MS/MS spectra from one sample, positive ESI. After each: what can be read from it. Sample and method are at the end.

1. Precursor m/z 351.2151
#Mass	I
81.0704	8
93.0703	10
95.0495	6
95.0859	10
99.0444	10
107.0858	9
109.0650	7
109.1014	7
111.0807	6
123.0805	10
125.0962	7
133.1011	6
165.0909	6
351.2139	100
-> Not annotated. Observed at 4.2 min.

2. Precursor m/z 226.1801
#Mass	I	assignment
81.0704	44	C6H9+ (loss of C7H15NO2)
95.0859	40	C7H11+ (loss of C6H13NO2)
97.1015	48	C7H13+ (loss of C6H11NO2)
107.0858	49	C8H11+ (loss of C5H13NO2)
109.1014	95	C8H13+ (loss of C5H11NO2)
123.0805	40
125.0961	64
127.1117	37	C8H15O+ (loss of C5H9NO)
151.1116	41	C10H15O+ (loss of C3H9NO)
167.0700	49
167.1428	38	C11H19O+ (loss of C2H5NO)
180.1743	61	C12H22N+ (loss of CH2O2)
209.1533	43	C13H21O2+ (loss of NH3)
226.1797	100	precursor
-> Composition C13H24NO2+; not identified further. Observed at 3.8 min.

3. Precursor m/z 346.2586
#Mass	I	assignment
107.0858	32	C8H11+
109.1014	22	C8H13+
123.0805	23
125.0960	33
127.1117	43	C8H15O+
155.1065	37	C9H15O2+ (loss of C9H21NO3)
175.1479	28	C13H19+ (loss of C5H17NO5)
189.1272	20	C13H17O+ (loss of C5H19NO4)
193.1585	58
211.1690	97	C13H23O2+ (loss of C5H13NO3)
275.2001	39	C18H27O2+ (loss of H9NO3)
293.2105	52	C18H29O3+ (loss of 2 H2O + NH3)
311.2211	100	C18H31O4+ (loss of H2O + NH3)
312.2245	23
-> C18H36NO5+; most likely C18H32O5 as [M+NH4]+. No structure assigned. Observed at 3.4 min.

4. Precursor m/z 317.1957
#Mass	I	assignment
83.0496	16	C5H7O+
93.0703	10	C7H9+
95.0859	11	C7H11+
97.0651	11	C6H9O+
101.0600	83	C5H9O2+
107.0857	12	C8H11+
111.0443	100	C6H7O2+
129.0546	79	C6H9O3+ (loss of C10H20O3)
135.1167	47	C10H15+ (loss of C6H14O6)
147.0650	56	C6H11O4+ (loss of C10H18O2)
153.1272	65	C10H17O+ (loss of C6H12O5)
171.1377	41	C10H19O2+ (loss of C6H10O4)
281.1742	16	C16H25O4+ (loss of 2 H2O)
299.1844	9	C16H27O5+ (loss of H2O)
-> C16H29O6+; most likely C16H28O6 as [M+H]+. No structure assigned. Observed at 4.3 min.

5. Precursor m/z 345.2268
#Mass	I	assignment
81.0704	14	C6H9+
83.0496	18	C5H7O+
83.0860	12	C6H11+
95.0859	13	C7H11+
97.1015	11	C7H13+
101.0600	85	C5H9O2+
107.0858	14	C8H11+
111.0443	100	C6H7O2+
121.1013	13
129.0546	80	C6H9O3+
147.0650	56	C6H11O4+ (loss of C12H22O2)
163.1479	46	C12H19+ (loss of C6H14O6)
181.1584	43	C12H21O+ (loss of C6H12O5)
199.1690	38	C12H23O2+ (loss of C6H10O4)
-> C18H33O6+; most likely C18H32O6 as [M+H]+. No structure assigned. Observed at 4.9 min.
Structure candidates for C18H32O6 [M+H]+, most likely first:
- O=C(O)CCCCCCCCCCCOC(=O)CCCCC(=O)O (in silico) 12%
- something else 88%

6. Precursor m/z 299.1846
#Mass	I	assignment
81.0704	12	C6H9+
83.0496	23	C5H7O+
93.0703	14	C7H9+
95.0859	14	C7H11+
97.0652	14	C6H9O+
101.0600	88	C5H9O2+ (loss of C11H18O3)
107.0858	16	C8H11+ (loss of C8H16O5)
111.0443	100	C6H7O2+ (loss of C10H20O3)
129.0546	62	C6H9O3+ (loss of C10H18O2)
135.1167	45	C10H15+ (loss of C6H12O5)
147.0650	31	C6H11O4+ (loss of C10H16O)
153.1272	47	C10H17O+ (loss of C6H10O4)
171.1378	11	C10H19O2+ (loss of C6H8O3)
299.1822	16	precursor
-> Composition C16H27O5+; not identified further. Observed at 4.3 min.

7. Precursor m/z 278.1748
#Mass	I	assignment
95.0859	4
107.0857	3
109.0650	5	C7H9O+ (loss of C9H15NO2)
119.0731	3
120.0810	12	C8H10N+ (loss of C8H14O3)
125.0961	3
135.0804	3
211.0751	14
214.1586	9	C15H20N+ (loss of CH2O2 + H2O)
225.0907	13
232.1693	100	C15H22NO+ (loss of CH2O2)
233.1726	21
237.0906	12
278.1744	18	precursor
-> C16H24NO3+; most likely C16H23NO3 as [M+H]+. No structure assigned. Likely class: Carboxylic acids and derivatives. Observed at 3.1 min.

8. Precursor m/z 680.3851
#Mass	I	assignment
97.1016	36	C7H13+
107.0858	22	C8H11+
121.1013	21
125.0962	70
149.0960	18
167.1066	16	C10H15O2+
184.0731	20	C9H12O4+•
189.1120	74	C9H17O4+
227.1275	100	C12H19O4+
245.1420	21	C15H19NO2+•
415.2320	24	C21H35O8+
457.2423	24	C23H37O9+
475.2529	36	C23H39O10+
627.3354	20	C32H51O12+ (loss of 2 H2O + NH3)
-> Composition C32H58NO14+; not identified further. Observed at 4.5 min.

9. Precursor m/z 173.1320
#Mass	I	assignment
81.0704	15	C6H9+ (loss of C7H8)
93.0703	15	C7H9+ (loss of C6H8)
95.0859	80	C7H11+ (loss of C6H6)
105.0701	13	C8H9+ (loss of C5H8)
109.1014	26	C8H13+ (loss of C5H4)
113.0963	26
119.0856	27	C9H11+ (loss of C4H6)
131.0855	49	C10H11+ (loss of C3H6)
133.1012	27
137.0960	13
145.1011	20	C11H13+ (loss of C2H4)
151.0698	9
158.1111	11
173.1323	100	precursor
-> Composition C13H17+; not identified further. Observed at 2.6 min.

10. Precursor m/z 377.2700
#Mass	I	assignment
81.0704	44	C6H9+
85.0652	45	C5H9O+
93.0703	50	C7H9+
95.0859	52	C7H11+
99.0443	51	C5H7O2+
107.0858	66	C8H11+
109.1014	43	C8H13+
121.1013	49
123.0805	48
125.0961	100
127.1118	54	C8H15O+
133.1010	44
209.1168	68	C12H17O3+ (loss of C11H20O)
238.2161	44
-> Level 4: C23H37O4+. Observed at 4.2 min.

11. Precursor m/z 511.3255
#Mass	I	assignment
85.0288	3
137.0596	3
151.0391	3
155.0702	3
163.0752	2
167.0701	3
181.0493	85	C9H9O4+
182.0527	11
199.0594	4
259.0962	3
267.1562	100	C13H24NaO4+
268.1595	16
325.0914	2
343.1027	2
-> Composition C26H48NaO8+; not identified further. Observed at 2.6 min.

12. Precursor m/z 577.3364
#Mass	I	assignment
83.0498	6	C5H7O+
97.0652	12	C6H9O+
99.0444	7	C5H7O2+
107.0859	7	C8H11+
109.0651	8	C7H9O+
111.0808	7	C7H11O+
123.0805	10
125.0961	14
139.0753	7	C8H11O2+
141.0909	10	C8H13O2+
227.1272	7	C12H19O4+
401.2168	6	C20H33O8+ (loss of C12H16O)
463.2679	9	C26H39O7+ (loss of C6H10O2)
577.3347	100	precursor
-> Formula only (level 4): ion C32H49O9+; adduct uncertain. Observed at 4.0 min.

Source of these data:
Source given for the study: drinking fountain
Instrument: Q Exactive
Preparation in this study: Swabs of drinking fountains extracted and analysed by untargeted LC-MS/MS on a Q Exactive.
Material: drinking fountain swab
Setting: public drinking fountain
Project: Wide MS Course Human Habitat Group 5
Tags: Metabolomics, Meta-metabolimcs
Accession: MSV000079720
